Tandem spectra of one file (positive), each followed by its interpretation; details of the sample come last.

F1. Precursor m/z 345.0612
345.0602 <49> precursor
328.0536 <19>
327.0499 <90> C17H11O7+ (H2O lost)
317.0664 <12> C16H13O7+ (CO lost)
305.0299 <16> C14H9O8+ (C3H4 lost)
303.0506 <24> C15H11O7+ (C2H2O lost)
301.0712 <18> C16H13O6+ (CO2 lost)
300.0583 <16>
299.0553 <100> C16H11O6+ (CH2O2 lost)
283.0613 <12> C16H11O5+ (CH2O3 lost)
282.1698 <14>
281.0291 <81> C12H9O8+ (C5H4 lost)
275.0551 <32> C14H11O6+ (C3H2O2 lost)
271.0603 <22> C15H11O5+ (C2H2O3 lost)
263.0183 <19>
261.0394 <29> C13H9O6+ (C4H4O2 lost)
259.0603 <24> C14H11O5+ (C3H2O3 lost)
257.0442 <13>
247.0601 <17> C13H11O5+ (C4H2O3 lost)
245.1385 <46>
231.0654 <8> C13H11O4+ (C4H2O4 lost)
217.0499 <9> C12H9O4+ (C5H4O4 lost)
173.0811 <49>
151.0393 <12> C8H7O3+ (C9H6O5 lost)
105.0705 <12>
101.0604 <12>
73.0658 <12>
69.0346 <9> C4H5O+
Call: Level 4: C17H13O8+. RT = 407 s

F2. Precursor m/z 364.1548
364.1497 <16>
346.1434 <7>
336.1593 <11> C21H22NO3+ (CO lost)
318.1500 <19> C21H20NO2+ (CH2O2 lost)
306.1480 <12>
304.1329 <7>
300.1376 <6>
265.1219 <6>
263.1064 <18>
239.1069 <12> C16H15O2+ (C6H7NO2 lost)
219.0664 <11> C12H11O4+ (C10H11N lost)
215.1276 <7>
211.1123 <11> C15H15O+ (C7H7NO3 lost)
163.0755 <12> C10H11O2+
143.0710 <12> C7H11O3+
135.0804 <10> C9H11O+
129.0913 <8> C7H13O2+
129.0551 <6> C6H9O3+
121.0652 <10> C8H9O+
120.0811 <7> C8H10N+
117.0551 <13> C5H9O3+
115.0758 <100> C6H11O2+
111.0449 <11> C6H7O2+
105.0707 <22> C8H9+
101.0605 <65> C5H9O2+
86.0972 <7> C5H12N+
73.0658 <17> C4H9O+
57.0346 <7> C3H5O+
Call: Tentative composition C22H22NO4+. RT = 411 s

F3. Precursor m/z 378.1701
378.1699 <14> precursor
346.1434 <14>
334.1438 <13> C21H20NO3+ (C2H4O lost)
331.1199 <7>
329.1373 <23>
328.1335 <100> C22H18NO2+ (CH6O2 lost)
319.1541 <13>
318.1491 <49> C21H20NO2+ (C2H4O2 lost)
313.1097 <14> C21H15NO2+•
303.1383 <8> C21H19O2+ (C2H5NO2 lost)
302.1520 <7>
301.1435 <29>
300.1385 <91> C21H18NO+ (C2H6O3 lost)
285.1136 <12> C17H17O4+ (C6H7N lost)
257.1347 <7>
247.1121 <14> C18H15O+ (C5H9NO3 lost)
215.0917 <34>
200.1002 <11>
199.0969 <81> C10H15O4+ (C13H9N lost)
173.0812 <20> C8H13O4+
145.0498 <16> C6H9O4+
143.0706 <20> C7H11O3+
129.0552 <21> C6H9O3+
117.0551 <55> C5H9O3+
115.0758 <15> C6H11O2+
111.0445 <26> C6H7O2+
101.0604 <10> C5H9O2+
73.0658 <10> C4H9O+
Call: Tentative composition C23H24NO4+. RT = 410 s

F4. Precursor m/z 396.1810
364.1554 <37> C22H22NO4+ (CH4O lost)
362.1382 <32>
355.1538 <38> C21H23O5+ (C2H3N lost)
352.1538 <31>
346.1444 <42> C22H20NO3+ (CH6O2 lost)
338.1384 <46> C20H20NO4+ (C3H6O lost)
336.1598 <100> C21H22NO3+ (C2H4O2 lost)
334.1439 <84> C21H20NO3+ (C2H6O2 lost)
319.1582 <48> C21H21NO2+•
318.1490 <92> C21H20NO2+ (C2H6O3 lost)
316.1331 <46> C21H18NO2+ (C2H8O3 lost)
310.1438 <33> C19H20NO3+ (C4H6O2 lost)
308.1644 <36> C20H22NO2+ (C3H4O3 lost)
306.1481 <29> C17H22O5+•
263.1070 <83> C18H15O2+ (C5H11NO3 lost)
253.1219 <44>
251.1072 <32> C17H15O2+ (C6H11NO3 lost)
239.1071 <43> C16H15O2+ (C7H11NO3 lost)
235.1141 <36>
227.1070 <55> C15H15O2+ (C8H11NO3 lost)
211.1120 <65> C15H15O+ (C8H11NO4 lost)
209.0971 <44> C15H13O+ (C8H13NO4 lost)
183.1174 <29> C14H15+
170.0450 <34> C7H8NO4+
124.0398 <47> C6H6NO2+
115.0758 <30> C6H11O2+
101.0606 <31> C5H9O2+
84.0452 <41> C4H6NO+
Call: Tentative composition C23H26NO5+. RT = 385 s

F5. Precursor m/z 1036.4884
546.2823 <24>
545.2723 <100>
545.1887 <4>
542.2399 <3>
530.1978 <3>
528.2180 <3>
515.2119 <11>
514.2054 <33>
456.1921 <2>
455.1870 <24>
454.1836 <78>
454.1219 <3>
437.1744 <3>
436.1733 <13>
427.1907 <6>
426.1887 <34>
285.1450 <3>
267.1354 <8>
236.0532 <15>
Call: Unknown. RT = 423 s

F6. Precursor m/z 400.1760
382.1638 <18>
367.0814 <40>
364.1530 <17>
354.1699 <47> C21H24NO4+ (CH2O2 lost)
337.1682 <24> C21H23NO3+•
336.1597 <95> C21H22NO3+ (CH2O2 + H2O lost)
297.0397 <54>
281.1175 <28> C18H17O3+ (C4H9NO3 lost)
265.1217 <24>
253.1228 <42> C17H17O2+ (C5H9NO4 lost)
242.1268 <20>
241.1224 <100> C16H17O2+ (C6H9NO4 lost)
239.1065 <41> C16H15O2+ (C6H11NO4 lost)
237.1265 <16>
225.1274 <22> C16H17O+ (C6H9NO5 lost)
213.1279 <74> C15H17O+ (C7H9NO5 lost)
212.1167 <15>
211.1121 <67> C15H15O+ (C7H11NO5 lost)
187.1120 <23> C13H15O+
185.1331 <18> C14H17+
185.0968 <26> C13H13O+
173.0960 <17> C12H13O+
157.1013 <24> C12H13+
154.0499 <35> C7H8NO3+
151.0391 <60> C8H7O3+
117.0551 <21> C5H9O3+
115.0757 <31> C6H11O2+
105.0708 <19> C8H9+
Call: Likely formula C22H25NO6 ([M+H]+, ion C22H26NO6+). RT = 417 s

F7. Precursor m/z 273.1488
273.1508 <5> precursor
245.0445 <19>
242.1256 <20>
241.1223 <100> C16H17O2+ (CH4O lost)
217.0497 <5>
214.1309 <8>
213.1278 <41> C15H17O+ (C2H4O2 lost)
203.0554 <6>
201.1053 <7>
195.1177 <5> C15H15+ (C2H6O3 lost)
185.1332 <4> C14H17+ (C3H4O3 lost)
185.0450 <16>
173.0960 <7> C12H13O+ (C5H8O2 lost)
159.0919 <4>
157.0501 <6>
155.0703 <6> C8H11O3+ (C9H10 lost)
145.0499 <14>
129.0553 <5> C6H9O3+ (C11H12 lost)
113.0602 <25> C6H9O2+ (C11H12O lost)
111.0444 <5> C6H7O2+ (C11H14O lost)
103.0397 <18> C4H7O3+ (C13H14 lost)
101.0605 <32> C5H9O2+ (C12H12O lost)
101.0241 <16> C4H5O3+ (C13H16 lost)
99.0447 <7> C5H7O2+ (C12H14O lost)
86.0973 <7>
73.0658 <15> C4H9O+
71.0866 <41> C5H11+
57.0346 <9> C3H5O+
Call: The ion is C17H21O3+. RT = 416 s

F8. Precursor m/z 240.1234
224.0999 <5>
223.0965 <36> C12H15O4+ (NH3 lost)
206.0896 <14>
205.0862 <100> C12H13O3+ (H2O + NH3 lost)
178.0947 <9>
177.0912 <71> C11H13O2+ (CH5NO2 lost)
165.0547 <2>
159.0805 <5> C11H11O+ (CH7NO3 lost)
149.0963 <4> C10H13O+ (C2H5NO3 lost)
137.0600 <4>
131.0859 <3>
121.1013 <2>
119.0166 <5>
109.0289 <10> C6H5O2+ (C6H13NO2 lost)
106.0738 <5>
105.0705 <63> C8H9+ (C4H9NO4 lost)
Call: Likely formula C12H14O4 ([M+NH4]+, ion C12H18NO4+). RT = 367 s

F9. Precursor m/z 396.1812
396.1812 <21> precursor
378.1707 <22> C23H24NO4+ (H2O lost)
364.1544 <35> C22H22NO4+ (CH4O lost)
346.1440 <39> C22H20NO3+ (CH6O2 lost)
337.1640 <32>
336.1593 <100> C21H22NO3+ (C2H4O2 lost)
328.1343 <19> C22H18NO2+ (CH8O3 lost)
320.1627 <14>
319.1573 <57> C21H21NO2+•
318.1490 <98> C21H20NO2+ (C2H6O3 lost)
316.1327 <28> C18H20O5+•
308.1649 <41> C20H22NO2+ (C3H4O3 lost)
306.1490 <29> C20H20NO2+ (C3H6O3 lost)
303.1373 <16>
300.1383 <31> C21H18NO+ (C2H8O4 lost)
293.1530 <15>
288.1387 <14> C20H18NO+ (C3H8O4 lost)
265.1221 <14> C18H17O2+ (C5H9NO3 lost)
263.1074 <38> C18H15O2+ (C5H11NO3 lost)
253.1228 <14> C17H17O2+ (C6H9NO3 lost)
251.1074 <15> C17H15O2+ (C6H11NO3 lost)
247.1124 <18> C18H15O+ (C5H11NO4 lost)
243.1381 <14> C16H19O2+ (C7H7NO3 lost)
239.1068 <19> C16H15O2+ (C7H11NO3 lost)
223.1121 <15> C16H15O+ (C7H11NO4 lost)
211.1118 <32> C15H15O+ (C8H11NO4 lost)
183.1175 <16> C14H15+
124.0397 <21> C6H6NO2+
Call: The ion is C23H26NO5+. RT = 417 s

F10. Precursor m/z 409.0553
409.0533 <6> precursor
393.0546 <4>
392.0481 <24>
391.0447 <100> C21H11O8+ (H2O lost)
365.0601 <5>
364.0534 <21>
363.0499 <93> C20H11O7+ (CH2O2 lost)
337.0701 <4>
335.2377 <5>
335.0558 <5> C19H11O6+ (C2H2O3 lost)
317.2262 <4>
227.1428 <3>
209.1327 <2>
186.2219 <2>
161.0597 <5>
153.0547 <5>
143.0702 <2>
135.1169 <3>
135.0802 <3>
133.0650 <2>
125.0599 <3>
117.0546 <3>
115.0756 <8>
105.0701 <3>
101.0606 <4>
95.0861 <2>
Call: Tentative composition C21H13O9+. RT = 423 s

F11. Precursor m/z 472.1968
472.1957 <100> precursor
470.1778 <24>
455.1877 <14>
454.1832 <36>
410.1965 <16> C24H28NO5+ (CH2O3 lost)
380.1484 <23> C19H24O8+•
362.1389 <20> C22H20NO4+ (C3H10O4 lost)
352.1545 <19> C21H22NO4+ (C4H8O4 lost)
350.1388 <39> C21H20NO4+ (C4H10O4 lost)
334.1438 <37> C21H20NO3+ (C4H10O5 lost)
332.1279 <15> C18H20O6+•
322.1445 <48> C20H20NO3+ (C5H10O5 lost)
316.1344 <15>
287.1284 <17> C17H19O4+ (C8H11NO4 lost)
281.1184 <17> C18H17O3+ (C7H13NO5 lost)
263.1075 <15> C18H15O2+
255.1016 <40> C16H15O3+
253.1229 <23> C17H17O2+
245.1545 <14> C16H21O2+
239.1066 <29> C16H15O2+
227.1065 <23>
217.0494 <15> C12H9O4+
213.1278 <20> C15H17O+
211.1120 <35> C15H15O+
209.0962 <15> C15H13O+
185.1328 <57> C14H17+
170.0448 <21> C7H8NO4+
101.0607 <15> C5H9O2+
Call: Tentative composition C25H30NO8+. RT = 381 s

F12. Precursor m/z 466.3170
430.2951 <30> C26H40NO4+ (2 H2O lost)
413.2876 <32>
412.2844 <100> C26H38NO3+ (3 H2O lost)
355.2630 <18> C24H35O2+ (C2H9NO4 lost)
338.2561 <29>
337.2526 <99> C24H33O+ (C2H11NO5 lost)
320.2460 <17>
319.2420 <64> C24H31+ (C2H13NO6 lost)
318.2049 <11>
243.1744 <15>
241.1585 <16>
241.1221 <11>
231.1744 <12>
229.1590 <13> C16H21O+
227.1781 <11>
227.1431 <33> C16H19O+
225.1637 <16> C17H21+
223.1485 <10> C17H19+
213.1639 <20> C16H21+
211.1486 <14> C16H19+
209.1332 <23> C16H17+
199.1482 <16> C15H19+
161.1326 <12> C12H17+
159.1169 <27> C12H15+
158.0813 <33> C7H12NO3+
147.1170 <13> C11H15+
135.1172 <11> C10H15+
76.0403 <45> C2H6NO2+
Call: Level 3: C26H43NO6 | [M+H]+ | glycocholic acid or isomer | OC1CC2C(C(O)CC3CC(O)CCC32C)C2CCC(C(C)CCC(=O)NCC(=O)O)C12C Ambiguous: glycohyocholic acid (CC(CCC(=O)NCC(=O)O)C1CCC2C3C(O)C(O)C4CC(O)CCC4(C)C3CCC12C) fits too. Belongs to Lipids and lipid-like molecules > Steroids and steroid derivatives. RT = 427 s

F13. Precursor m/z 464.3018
446.2894 <4>
429.2831 <6>
428.2793 <20> C26H38NO4+ (2 H2O lost)
411.2719 <7>
410.2689 <22> C26H36NO3+ (3 H2O lost)
371.2580 <5> C24H35O3+ (C2H7NO3 lost)
354.2503 <9>
353.2475 <33> C24H33O2+ (C2H9NO4 lost)
337.2446 <4>
336.2404 <30>
335.2370 <100> C24H31O+ (C2H11NO5 lost)
318.2302 <10>
317.2266 <39> C24H29+ (C2H13NO6 lost)
307.2422 <5> C23H31+ (C3H11NO6 lost)
302.1752 <3>
293.1902 <3>
279.1745 <3>
254.1620 <4>
253.1586 <18> C18H21O+
235.1482 <9> C18H19+
228.1466 <5>
227.1431 <28> C16H19O+
225.1635 <4>
209.1328 <11> C16H17+
199.1484 <6> C15H19+
158.0814 <7> C7H12NO3+
85.0656 <3>
76.0403 <12> C2H6NO2+
Call: The ion is C26H42NO6+. Likely class: Steroids and steroid derivatives. RT = 383 s

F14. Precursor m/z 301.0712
301.0710 <100> precursor
284.0637 <18>
283.0603 <99> C16H11O5+ (H2O lost)
273.0759 <5> C15H13O5+ (CO lost)
260.0632 <3>
259.0602 <18> C14H11O5+ (C2H2O lost)
255.2108 <5>
255.0651 <7> C15H11O4+ (CH2O2 lost)
244.0969 <13>
233.0647 <4>
231.0653 <7> C13H11O4+ (C3H2O2 lost)
226.0865 <3>
219.0654 <7> C12H11O4+ (C4H2O2 lost)
217.0498 <3>
213.0547 <4> C13H9O3+ (C3H4O3 lost)
200.1075 <3>
198.0917 <5>
191.0343 <9> C10H7O4+ (C6H6O2 lost)
177.0186 <19> C9H5O4+ (C7H8O2 lost)
163.0388 <3>
151.0391 <3>
117.0550 <6>
114.0553 <6>
111.0444 <3>
89.0241 <3>
86.0974 <3>
81.0708 <5>
71.0866 <7>
Call: The ion is C16H13O6+. RT = 411 s

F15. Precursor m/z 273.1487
242.1257 <23>
241.1223 <100> C16H17O2+ (CH4O lost)
218.0338 <15>
215.1070 <6> C14H15O2+ (C3H6O lost)
214.1313 <7>
213.1277 <53> C15H17O+ (C2H4O2 lost)
209.0283 <8>
195.1169 <6> C15H15+ (C2H6O3 lost)
185.0447 <6>
173.0964 <7> C12H13O+ (C5H8O2 lost)
155.0702 <7> C8H11O3+ (C9H10 lost)
129.0915 <7> C7H13O2+ (C10H8O lost)
129.0548 <6> C6H9O3+ (C11H12 lost)
115.0757 <10> C6H11O2+ (C11H10O lost)
113.0602 <8> C6H9O2+ (C11H12O lost)
111.0811 <6> C7H11O+ (C10H10O2 lost)
111.0445 <9> C6H7O2+ (C11H14O lost)
109.1016 <6> C8H13+ (C9H8O3 lost)
107.0498 <11> C7H7O+ (C10H14O2 lost)
103.0397 <11> C4H7O3+ (C13H14 lost)
101.0604 <46> C5H9O2+ (C12H12O lost)
101.0240 <22> C4H5O3+ (C13H16 lost)
97.0655 <8> C6H9O+ (C11H12O2 lost)
95.0864 <7> C7H11+ (C10H10O3 lost)
81.0708 <6> C6H9+ (C11H12O3 lost)
73.0658 <31> C4H9O+
71.0866 <54> C5H11+
57.0347 <7>
Call: The ion is C17H21O3+. RT = 427 s

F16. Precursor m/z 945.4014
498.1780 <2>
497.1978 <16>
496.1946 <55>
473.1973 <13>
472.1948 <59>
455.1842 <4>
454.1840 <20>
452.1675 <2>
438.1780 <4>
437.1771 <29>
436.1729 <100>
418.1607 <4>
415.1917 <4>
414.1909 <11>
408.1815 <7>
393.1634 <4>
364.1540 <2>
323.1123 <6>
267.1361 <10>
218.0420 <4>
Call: Unknown. RT = 418 s

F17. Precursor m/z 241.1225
241.1220 <100> precursor
213.1278 <25> C15H17O+ (CO lost)
169.0861 <18>
163.1486 <11>
151.0756 <15> C9H11O2+ (C7H6 lost)
139.0753 <11> C8H11O2+ (C8H6 lost)
127.1122 <27>
125.0968 <19> C8H13O+ (C8H4O lost)
123.0810 <14> C8H11O+ (C8H6O lost)
121.1021 <9> C9H13+ (C7H4O2 lost)
115.0759 <17> C6H11O2+ (C10H6 lost)
111.0811 <9> C7H11O+ (C9H6O lost)
111.0444 <15> C6H7O2+ (C10H10 lost)
109.1018 <65> C8H13+ (C8H4O2 lost)
109.0651 <10> C7H9O+ (C9H8O lost)
107.0860 <9> C8H11+ (C8H6O2 lost)
105.0706 <10> C8H9+ (C8H8O2 lost)
101.0604 <15> C5H9O2+ (C11H8 lost)
99.0449 <17> C5H7O2+ (C11H10 lost)
97.1017 <9>
95.0864 <14> C7H11+ (C9H6O2 lost)
83.0865 <11> C6H11+ (C10H6O2 lost)
83.0500 <10> C5H7O+ (C11H10O lost)
81.0707 <9> C6H9+ (C10H8O2 lost)
73.0658 <13> C4H9O+ (C12H8O lost)
71.0866 <9> C5H11+ (C11H6O2 lost)
69.0708 <9> C5H9+ (C11H8O2 lost)
67.0552 <18> C5H7+ (C11H10O2 lost)
Call: Precursor ion composition C16H17O2+; no structure assigned. RT = 405 s

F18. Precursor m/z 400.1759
400.1749 <38> precursor
336.1592 <40> C21H22NO3+ (CH2O2 + H2O lost)
281.1171 <49> C18H17O3+ (C4H9NO3 lost)
265.1201 <35>
253.1225 <62> C17H17O2+ (C5H9NO4 lost)
251.1069 <33> C17H15O2+ (C5H11NO4 lost)
241.1227 <100> C16H17O2+ (C6H9NO4 lost)
239.1075 <40> C16H15O2+ (C6H11NO4 lost)
237.1279 <22> C17H17O+ (C5H9NO5 lost)
225.1276 <39> C16H17O+ (C6H9NO5 lost)
214.1322 <20>
213.1280 <98> C15H17O+ (C7H9NO5 lost)
211.1125 <37> C15H15O+ (C7H11NO5 lost)
197.0449 <27> C9H9O5+
187.1125 <33> C13H15O+
185.1331 <31> C14H17+
185.0967 <31> C13H13O+
173.0963 <25> C12H13O+
157.1013 <35> C12H13+
154.0499 <69> C7H8NO3+
135.0808 <26> C9H11O+
121.0653 <20> C8H9O+
117.0549 <26> C5H9O3+
115.0757 <73> C6H11O2+
105.0704 <31> C8H9+
101.0606 <23> C5H9O2+
86.0974 <25> C5H12N+
70.0662 <27> C4H8N+
Call: The ion is C22H26NO6+. RT = 428 s

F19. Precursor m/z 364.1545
364.1523 <33> precursor
346.1429 <13>
336.1577 <18>
334.1432 <11>
318.1486 <24> C21H20NO2+ (CH2O2 lost)
306.1489 <28> C20H20NO2+ (C2H2O2 lost)
293.1541 <16> C20H21O2+ (C2HNO2 lost)
288.1393 <20> C20H18NO+ (C2H4O3 lost)
265.1213 <9>
264.1092 <19>
263.1069 <100> C18H15O2+ (C4H7NO2 lost)
241.1219 <10>
239.1066 <25> C16H15O2+ (C6H7NO2 lost)
225.1277 <11> C16H17O+ (C6H5NO3 lost)
219.0652 <12> C12H11O4+ (C10H11N lost)
211.1127 <21> C15H15O+ (C7H7NO3 lost)
183.1170 <11> C14H15+ (C8H7NO4 lost)
143.0708 <13> C7H11O3+
129.0914 <14> C7H13O2+
129.0555 <11> C6H9O3+
120.0810 <9> C8H10N+
117.0549 <17> C5H9O3+
115.0758 <56> C6H11O2+
113.0600 <9> C6H9O2+
111.0445 <10> C6H7O2+
105.0704 <14> C8H9+
101.0605 <21> C5H9O2+
73.0659 <14> C4H9O+
Call: The ion is C22H22NO4+. RT = 426 s

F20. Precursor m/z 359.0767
359.0760 <90> precursor
342.0703 <6>
341.0659 <30> C18H13O7+ (H2O lost)
341.0285 <10>
318.0691 <13>
317.0658 <61> C16H13O7+ (C2H2O lost)
314.0377 <19>
313.0347 <100> C16H9O7+ (C2H6O lost)
303.0500 <15> C15H11O7+ (C3H4O lost)
299.0553 <8> C16H11O6+ (C2H4O2 lost)
297.0397 <23> C16H9O6+ (C2H6O2 lost)
287.0533 <8>
241.0498 <15> C14H9O4+ (C4H6O4 lost)
233.0080 <6>
207.1017 <24>
181.0863 <39>
153.0184 <54> C7H5O4+
143.0707 <62>
137.0602 <6> C8H9O2+
127.0759 <7>
121.0651 <9> C8H9O+
117.0551 <17>
115.0757 <11>
105.0707 <11> C8H9+
101.0604 <13>
86.0973 <11>
73.0658 <33>
69.0344 <6> C4H5O+
Call: Precursor ion composition C18H15O8+; no structure assigned. RT = 363 s

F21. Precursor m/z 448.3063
413.2877 <13>
412.2845 <46> C26H38NO3+ (2 H2O lost)
396.1811 <15>
364.1549 <13>
354.1707 <10>
338.2560 <12>
337.2527 <48> C24H33O+ (C2H9NO4 lost)
336.1598 <45>
319.2424 <30> C24H31+ (C2H11NO5 lost)
308.1635 <10> C17H24O5+•
241.1223 <16> C16H17O2+
239.1060 <10>
227.1432 <18> C16H19O+
213.1637 <13> C16H21+
213.0587 <13>
212.0556 <100> C9H10NO5+
211.1480 <12> C16H19+
211.1122 <18> C15H15O+
209.1334 <14> C16H17+
199.1486 <11> C15H19+
194.0453 <16> C9H8NO4+
185.1331 <13> C14H17+
182.0452 <41> C8H8NO4+
159.1170 <21> C12H15+
158.0813 <19> C7H12NO3+
133.1016 <13> C10H13+
124.0397 <13> C6H6NO2+
76.0402 <28> C2H6NO2+
Call: The ion is C26H42NO5+. Likely class: Steroids and steroid derivatives. RT = 428 s

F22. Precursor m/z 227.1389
227.1395 <100> precursor
204.9654 <5>
199.1445 <6> C10H19N2O2+ (CO lost)
181.9511 <12>
181.1342 <8> C10H17N2O+ (CH2O2 lost)
167.1067 <7> C10H15O2+ (CH4N2O lost)
163.9403 <12>
155.0705 <4> C8H11O3+ (C3H8N2 lost)
153.1387 <4> C9H17N2+ (C2H2O3 lost)
153.0910 <7> C9H13O2+ (C2H6N2O lost)
146.9618 <4>
145.0499 <14>
128.9512 <5>
117.0550 <7> C5H9O3+ (C6H10N2 lost)
115.0757 <9> C6H11O2+ (C5H8N2O lost)
114.0554 <9> C5H8NO2+ (C6H11NO lost)
113.0602 <5> C6H9O2+ (C5H10N2O lost)
109.1018 <8> C8H13+ (C3H6N2O3 lost)
95.0499 <4> C6H7O+ (C5H12N2O2 lost)
86.0972 <52> C5H12N+ (C6H7NO3 lost)
86.0608 <16> C4H8NO+ (C7H11NO2 lost)
85.0657 <4> C5H9O+ (C6H10N2O2 lost)
83.0500 <38> C5H7O+ (C6H12N2O2 lost)
73.0658 <4> C4H9O+ (C7H10N2O2 lost)
71.0501 <4> C4H7O+ (C7H12N2O2 lost)
67.0552 <5> C5H7+ (C6H12N2O3 lost)
57.0710 <6> C4H9+ (C7H10N2O3 lost)
57.0346 <4> C3H5O+ (C8H14N2O2 lost)
Call: Likely formula C11H18N2O3 ([M+H]+, ion C11H19N2O3+). Likely class: Carboxylic acids and derivatives. RT = 388 s

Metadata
Species: Fusarium fujikuroi
MS platform: Q Exactive
Study design: Fusarium fujikuroi was grown in high- or low-nitrogen ICI medium, with or without conditioned medium from Ralstonia solanacearum GMI1000 or its ralsolamycin-deficient ΔrmyA mutant. The study asks how the bacterial lipopeptide ralsolamycin changes fungal secondary metabolite production.
Treatment: conditioned medium of R. solanacearum ΔrmyA mutant (no ralsolamycin)
Material: culture extract
Medium: low-nitrogen ICI medium (6 mM NH4NO3)
Data set: Fusarium
